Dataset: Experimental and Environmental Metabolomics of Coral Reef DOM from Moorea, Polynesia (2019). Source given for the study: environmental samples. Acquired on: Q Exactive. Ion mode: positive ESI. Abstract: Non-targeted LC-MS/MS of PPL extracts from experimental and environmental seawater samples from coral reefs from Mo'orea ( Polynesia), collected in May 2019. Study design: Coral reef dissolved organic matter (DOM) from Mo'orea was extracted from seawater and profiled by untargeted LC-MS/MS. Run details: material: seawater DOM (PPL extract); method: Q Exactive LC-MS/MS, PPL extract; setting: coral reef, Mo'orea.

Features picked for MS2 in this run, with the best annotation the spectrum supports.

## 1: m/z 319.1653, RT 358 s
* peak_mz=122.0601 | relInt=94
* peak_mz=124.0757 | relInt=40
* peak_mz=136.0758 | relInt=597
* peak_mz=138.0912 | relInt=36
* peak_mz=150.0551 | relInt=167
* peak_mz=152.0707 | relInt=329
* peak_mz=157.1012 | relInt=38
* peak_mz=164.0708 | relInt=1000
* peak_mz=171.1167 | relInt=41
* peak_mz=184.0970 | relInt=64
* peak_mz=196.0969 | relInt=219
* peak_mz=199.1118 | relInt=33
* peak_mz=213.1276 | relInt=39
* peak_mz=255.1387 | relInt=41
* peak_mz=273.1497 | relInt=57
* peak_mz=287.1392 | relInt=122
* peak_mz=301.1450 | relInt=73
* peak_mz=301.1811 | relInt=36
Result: Likely formula C17H22N2O4 ([M+H]+, ion C17H23N2O4+). Estimated probability 0.90.
Annotated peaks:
- m/z 122.0601 C7H8NO+
- m/z 136.0758 C8H10NO+
- m/z 150.0551 C8H8NO2+
- m/z 152.0707 C8H10NO2+
- m/z 164.0708 C9H10NO2+
- m/z 171.1167 C13H15+
- m/z 184.0970 C9H14NO3+
- m/z 196.0969 C10H14NO3+
- m/z 287.1392 C16H19N2O3+ loss of CH4O

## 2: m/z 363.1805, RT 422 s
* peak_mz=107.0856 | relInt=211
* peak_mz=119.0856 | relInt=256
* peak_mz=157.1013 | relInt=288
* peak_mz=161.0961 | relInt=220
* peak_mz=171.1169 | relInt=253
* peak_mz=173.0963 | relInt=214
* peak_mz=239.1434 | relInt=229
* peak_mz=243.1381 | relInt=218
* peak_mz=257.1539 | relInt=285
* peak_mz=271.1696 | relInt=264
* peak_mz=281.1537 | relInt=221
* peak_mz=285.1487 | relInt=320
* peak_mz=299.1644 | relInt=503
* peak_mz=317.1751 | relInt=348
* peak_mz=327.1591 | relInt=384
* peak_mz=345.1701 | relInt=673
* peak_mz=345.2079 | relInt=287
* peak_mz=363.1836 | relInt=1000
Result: No annotation.

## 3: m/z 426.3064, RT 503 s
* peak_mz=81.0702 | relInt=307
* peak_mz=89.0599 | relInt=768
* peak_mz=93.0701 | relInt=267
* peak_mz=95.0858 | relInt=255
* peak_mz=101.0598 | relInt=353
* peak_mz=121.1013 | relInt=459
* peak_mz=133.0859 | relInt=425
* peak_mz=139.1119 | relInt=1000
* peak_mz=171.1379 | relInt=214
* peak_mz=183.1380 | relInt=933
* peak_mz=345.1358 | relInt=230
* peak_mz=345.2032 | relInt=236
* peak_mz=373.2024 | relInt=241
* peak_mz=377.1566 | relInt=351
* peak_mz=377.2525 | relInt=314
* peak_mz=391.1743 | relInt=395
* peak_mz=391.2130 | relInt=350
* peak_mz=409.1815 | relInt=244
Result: Likely formula C20H40O8 ([M+NH4]+, ion C20H44NO8+). Estimated probability 0.96.
Annotated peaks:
- m/z 81.0702 C6H9+
- m/z 89.0599 C4H9O2+
- m/z 93.0701 C7H9+
- m/z 95.0858 C7H11+
- m/z 101.0598 C5H9O2+
- m/z 121.1013 C9H13+
- m/z 133.0859 C6H13O3+
- m/z 139.1119 C9H15O+
- m/z 171.1379 C10H19O2+
- m/z 183.1380 C11H19O2+
- m/z 377.2525 C19H37O7+ loss of CH7NO

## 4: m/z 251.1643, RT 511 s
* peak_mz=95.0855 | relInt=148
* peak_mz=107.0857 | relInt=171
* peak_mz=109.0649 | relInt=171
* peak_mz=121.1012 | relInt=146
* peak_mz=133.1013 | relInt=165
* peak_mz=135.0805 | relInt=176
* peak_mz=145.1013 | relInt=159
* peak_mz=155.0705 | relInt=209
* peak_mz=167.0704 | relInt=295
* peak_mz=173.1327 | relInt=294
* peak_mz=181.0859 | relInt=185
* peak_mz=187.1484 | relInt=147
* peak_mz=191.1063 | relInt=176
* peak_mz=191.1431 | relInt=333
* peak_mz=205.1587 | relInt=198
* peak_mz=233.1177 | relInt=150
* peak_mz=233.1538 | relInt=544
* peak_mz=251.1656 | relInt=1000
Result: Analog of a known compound (CC(C(=O)O)=C1CCC2(C)CCC(=O)C(C)C2C1=O); mass difference -13.9793, +H2 -O. Formula C15H22O3, [M+H]+. Treat the relationship as a lead only.
Annotated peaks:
- m/z 95.0855 C7H11+
- m/z 107.0857 C8H11+
- m/z 109.0649 C7H9O+
- m/z 121.1012 C9H13+
- m/z 133.1013 C10H13+
- m/z 135.0805 C9H11O+
- m/z 145.1013 C11H13+
- m/z 173.1327 C13H17+ loss of C2H6O3
- m/z 187.1484 C14H19+ loss of CH2O2 + H2O
- m/z 191.1063 C12H15O2+ loss of C3H8O
- m/z 191.1431 C13H19O+ loss of C2H4O2
- m/z 205.1587 C14H21O+ loss of CH2O2
- m/z 233.1538 C15H21O2+ loss of H2O
- m/z 251.1656 C15H23O3+ (precursor)

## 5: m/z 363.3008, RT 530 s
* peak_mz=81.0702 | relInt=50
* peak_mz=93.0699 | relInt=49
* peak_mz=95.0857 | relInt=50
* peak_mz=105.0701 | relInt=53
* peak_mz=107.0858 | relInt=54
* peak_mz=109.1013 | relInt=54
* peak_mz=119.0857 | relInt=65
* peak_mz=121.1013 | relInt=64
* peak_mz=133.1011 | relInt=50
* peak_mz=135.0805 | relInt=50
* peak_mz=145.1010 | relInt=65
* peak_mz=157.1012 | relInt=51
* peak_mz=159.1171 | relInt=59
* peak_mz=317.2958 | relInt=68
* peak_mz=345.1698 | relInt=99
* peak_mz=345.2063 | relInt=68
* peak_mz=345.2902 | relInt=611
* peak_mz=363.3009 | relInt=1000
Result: Best formula C22H38N2O2 as [M+H]+; not identified further.
Annotated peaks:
- m/z 81.0702 C6H9+
- m/z 93.0699 C7H9+
- m/z 95.0857 C7H11+
- m/z 105.0701 C8H9+
- m/z 107.0858 C8H11+
- m/z 109.1013 C8H13+
- m/z 119.0857 C9H11+
- m/z 121.1013 C9H13+
- m/z 133.1011 C10H13+
- m/z 135.0805 C9H11O+
- m/z 145.1010 C11H13+
- m/z 157.1012 C12H13+
- m/z 159.1171 C12H15+
- m/z 317.2958 C21H37N2+ loss of CH2O2
- m/z 345.2902 C22H37N2O+ loss of H2O
- m/z 363.3009 C22H39N2O2+ (precursor)

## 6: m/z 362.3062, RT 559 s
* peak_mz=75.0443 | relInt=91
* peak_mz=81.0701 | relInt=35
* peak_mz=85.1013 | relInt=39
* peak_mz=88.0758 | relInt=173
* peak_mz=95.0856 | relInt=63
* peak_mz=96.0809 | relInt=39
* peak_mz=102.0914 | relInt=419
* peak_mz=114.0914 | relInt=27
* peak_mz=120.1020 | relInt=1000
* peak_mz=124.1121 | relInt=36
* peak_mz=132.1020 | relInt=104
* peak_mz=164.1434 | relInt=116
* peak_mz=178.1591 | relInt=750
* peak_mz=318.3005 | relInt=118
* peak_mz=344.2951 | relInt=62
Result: Formula only (level 4): ion C23H40NO2+; adduct uncertain.
Annotated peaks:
- m/z 75.0443 C3H7O2+
- m/z 88.0758 C4H10NO+
- m/z 95.0856 C7H11+
- m/z 102.0914 C5H12NO+
- m/z 120.1020 C5H14NO2+
- m/z 132.1020 C6H14NO2+
- m/z 164.1434 C11H18N+
- m/z 178.1591 C12H20N+
- m/z 344.2951 C23H38NO+ loss of H2O

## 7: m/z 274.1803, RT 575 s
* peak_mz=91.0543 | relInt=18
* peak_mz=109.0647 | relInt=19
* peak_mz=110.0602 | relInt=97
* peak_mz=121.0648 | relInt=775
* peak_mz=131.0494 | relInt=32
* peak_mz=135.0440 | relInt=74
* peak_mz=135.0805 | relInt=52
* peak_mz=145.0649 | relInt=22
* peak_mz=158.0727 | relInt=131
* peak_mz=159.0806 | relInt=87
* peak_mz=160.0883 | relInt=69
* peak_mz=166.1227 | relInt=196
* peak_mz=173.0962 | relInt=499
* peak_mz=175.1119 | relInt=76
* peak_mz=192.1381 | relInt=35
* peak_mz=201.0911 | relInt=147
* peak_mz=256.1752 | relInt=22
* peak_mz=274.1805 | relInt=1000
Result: Likely formula C17H23NO2 ([M+H]+, ion C17H24NO2+). Likely class: Phenol ethers. Estimated probability 0.95.
Annotated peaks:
- m/z 110.0602 C6H8NO+
- m/z 121.0648 C8H9O+
- m/z 131.0494 C9H7O+
- m/z 135.0440 C8H7O2+
- m/z 135.0805 C9H11O+
- m/z 158.0727 C11H10O+•
- m/z 159.0806 C11H11O+
- m/z 166.1227 C10H16NO+
- m/z 173.0962 C12H13O+
- m/z 175.1119 C12H15O+ loss of C5H9NO
- m/z 192.1381 C12H18NO+ loss of C5H6O
- m/z 201.0911 C13H13O2+ loss of C4H11N
- m/z 274.1805 C17H24NO2+ (precursor)
Ranked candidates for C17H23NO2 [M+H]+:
- 6-(4-methoxyphenyl)-N-(2-methylpropyl)hexa-2,4-dienamide, COc1ccc(CC=CC=CC(=O)NCC(C)C)cc1: 0.43
- something else: 0.57

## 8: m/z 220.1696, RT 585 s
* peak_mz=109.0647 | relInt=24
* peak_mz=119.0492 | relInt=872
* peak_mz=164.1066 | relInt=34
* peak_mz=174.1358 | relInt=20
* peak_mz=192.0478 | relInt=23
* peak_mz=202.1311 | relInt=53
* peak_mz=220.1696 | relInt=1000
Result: Ion formula C14H22NO+; adduct and structure open. Likely class: Benzene and substituted derivatives. Estimated probability 1.00.
Annotated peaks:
- m/z 119.0492 C8H7O+
- m/z 220.1696 C14H22NO+ (precursor)

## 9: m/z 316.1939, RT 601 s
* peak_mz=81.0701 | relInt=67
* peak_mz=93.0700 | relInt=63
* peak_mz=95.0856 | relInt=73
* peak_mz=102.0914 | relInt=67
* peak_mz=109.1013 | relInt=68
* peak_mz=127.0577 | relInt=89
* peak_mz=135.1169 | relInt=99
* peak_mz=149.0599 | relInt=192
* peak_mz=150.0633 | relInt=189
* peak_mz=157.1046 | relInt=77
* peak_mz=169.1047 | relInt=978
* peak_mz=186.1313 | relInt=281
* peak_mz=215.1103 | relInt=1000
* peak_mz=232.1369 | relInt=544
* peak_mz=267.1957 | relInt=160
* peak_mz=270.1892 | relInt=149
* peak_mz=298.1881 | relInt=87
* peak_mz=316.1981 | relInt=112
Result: Likely formula C16H29NO3S ([M+H]+, ion C16H30NO3S+). Estimated probability 0.92.
Annotated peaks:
- m/z 81.0701 C6H9+
- m/z 93.0700 C7H9+
- m/z 95.0856 C7H11+
- m/z 102.0914 C5H12NO+
- m/z 109.1013 C8H13+
- m/z 127.0577 C7H11S+
- m/z 135.1169 C10H15+
- m/z 149.0599 C9H9O2+
- m/z 157.1046 C9H17S+
- m/z 169.1047 C10H17S+
- m/z 186.1313 C10H20NS+
- m/z 215.1103 C11H19O2S+
- m/z 232.1369 C11H22NO2S+ loss of C5H8O
- m/z 267.1957 C16H27O3+ loss of H3NS
- m/z 270.1892 C15H28NOS+ loss of CH2O2
- m/z 316.1981 C16H30NO3S+ (precursor)

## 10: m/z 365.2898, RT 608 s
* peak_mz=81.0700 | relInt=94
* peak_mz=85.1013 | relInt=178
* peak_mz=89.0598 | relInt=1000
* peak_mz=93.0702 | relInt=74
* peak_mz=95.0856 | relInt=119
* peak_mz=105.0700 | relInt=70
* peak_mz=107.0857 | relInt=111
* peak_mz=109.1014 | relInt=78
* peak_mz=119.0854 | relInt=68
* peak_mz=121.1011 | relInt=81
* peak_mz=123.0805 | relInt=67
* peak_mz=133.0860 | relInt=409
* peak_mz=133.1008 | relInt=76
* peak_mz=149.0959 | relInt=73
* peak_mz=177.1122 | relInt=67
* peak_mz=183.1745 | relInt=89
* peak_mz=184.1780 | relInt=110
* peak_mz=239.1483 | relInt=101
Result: Likely formula C19H40O6 ([M+H]+, ion C19H41O6+). Estimated probability 0.91.
Annotated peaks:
- m/z 81.0700 C6H9+
- m/z 85.1013 C6H13+
- m/z 89.0598 C4H9O2+
- m/z 93.0702 C7H9+
- m/z 95.0856 C7H11+
- m/z 105.0700 C8H9+
- m/z 107.0857 C8H11+
- m/z 109.1014 C8H13+
- m/z 119.0854 C9H11+
- m/z 121.1011 C9H13+
- m/z 123.0805 C8H11O+
- m/z 133.0860 C6H13O3+
- m/z 133.1008 C10H13+
- m/z 149.0959 C10H13O+
- m/z 177.1122 C8H17O4+
- m/z 183.1745 C12H23O+
- m/z 239.1483 C10H23O6+

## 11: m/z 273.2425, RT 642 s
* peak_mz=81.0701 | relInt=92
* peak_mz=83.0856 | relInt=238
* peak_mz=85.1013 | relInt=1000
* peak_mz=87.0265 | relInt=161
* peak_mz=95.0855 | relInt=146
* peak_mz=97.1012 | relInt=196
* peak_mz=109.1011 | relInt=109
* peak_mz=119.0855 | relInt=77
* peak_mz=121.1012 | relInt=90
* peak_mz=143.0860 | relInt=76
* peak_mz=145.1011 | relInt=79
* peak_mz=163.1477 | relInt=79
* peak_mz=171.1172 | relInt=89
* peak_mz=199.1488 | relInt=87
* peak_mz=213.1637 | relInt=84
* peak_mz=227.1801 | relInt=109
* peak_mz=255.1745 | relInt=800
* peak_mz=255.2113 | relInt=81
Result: Ion formula C16H33O3+; adduct and structure open. Estimated probability 0.97.
Annotated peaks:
- m/z 81.0701 C6H9+
- m/z 83.0856 C6H11+
- m/z 85.1013 C6H13+
- m/z 95.0855 C7H11+
- m/z 97.1012 C7H13+
- m/z 109.1011 C8H13+
- m/z 119.0855 C9H11+
- m/z 121.1012 C9H13+
Ranked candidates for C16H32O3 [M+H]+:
- hydroxyhexadecanoate, CCCCCCCCCCCCCCC(O)C(=O)O: 0.32
- 3-Hydroxyhexadecanoic acid, CCCCCCCCCCCCCC(O)CC(=O)O: 0.06
- 2-hydroxyethyl tetradecanoate, CCCCCCCCCCCCCC(=O)OCCO: 0.03
- something else: 0.59

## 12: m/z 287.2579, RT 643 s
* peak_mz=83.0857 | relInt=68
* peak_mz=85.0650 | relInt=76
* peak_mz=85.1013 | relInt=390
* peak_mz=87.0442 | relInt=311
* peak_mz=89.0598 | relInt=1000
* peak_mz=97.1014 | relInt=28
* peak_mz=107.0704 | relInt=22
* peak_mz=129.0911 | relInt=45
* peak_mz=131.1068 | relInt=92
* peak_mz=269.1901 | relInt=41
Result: Likely formula C17H34O3 ([M+H]+, ion C17H35O3+). Estimated probability 0.74.
Annotated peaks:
- m/z 83.0857 C6H11+
- m/z 85.0650 C5H9O+
- m/z 85.1013 C6H13+
- m/z 87.0442 C4H7O2+
- m/z 129.0911 C7H13O2+
- m/z 131.1068 C7H15O2+
Ranked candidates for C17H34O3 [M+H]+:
- 1-[2-(2-prop-2-enoxyethoxy)ethoxy]decane, C=CCOCCOCCOCCCCCCCCCC: 0.44
- something else: 0.56

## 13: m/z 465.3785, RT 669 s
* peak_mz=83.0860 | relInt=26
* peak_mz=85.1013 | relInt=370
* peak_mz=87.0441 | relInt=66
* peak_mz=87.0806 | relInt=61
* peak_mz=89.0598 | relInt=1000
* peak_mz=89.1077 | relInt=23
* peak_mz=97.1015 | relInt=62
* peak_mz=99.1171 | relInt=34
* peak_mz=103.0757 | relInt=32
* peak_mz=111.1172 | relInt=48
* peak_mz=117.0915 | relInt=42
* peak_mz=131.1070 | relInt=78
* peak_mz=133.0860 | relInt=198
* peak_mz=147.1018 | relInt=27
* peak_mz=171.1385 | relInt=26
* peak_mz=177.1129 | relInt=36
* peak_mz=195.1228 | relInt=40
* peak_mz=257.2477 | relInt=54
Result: Ion formula C25H53O7+; adduct and structure open. Likely class: Organooxygen compounds. Estimated probability 1.00.
Annotated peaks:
- m/z 85.1013 C6H13+
- m/z 87.0441 C4H7O2+
- m/z 87.0806 C5H11O+
- m/z 97.1015 C7H13+
- m/z 111.1172 C8H15+
- m/z 117.0915 C6H13O2+
- m/z 131.1070 C7H15O2+
- m/z 195.1228 C8H19O5+
- m/z 257.2477 C16H33O2+
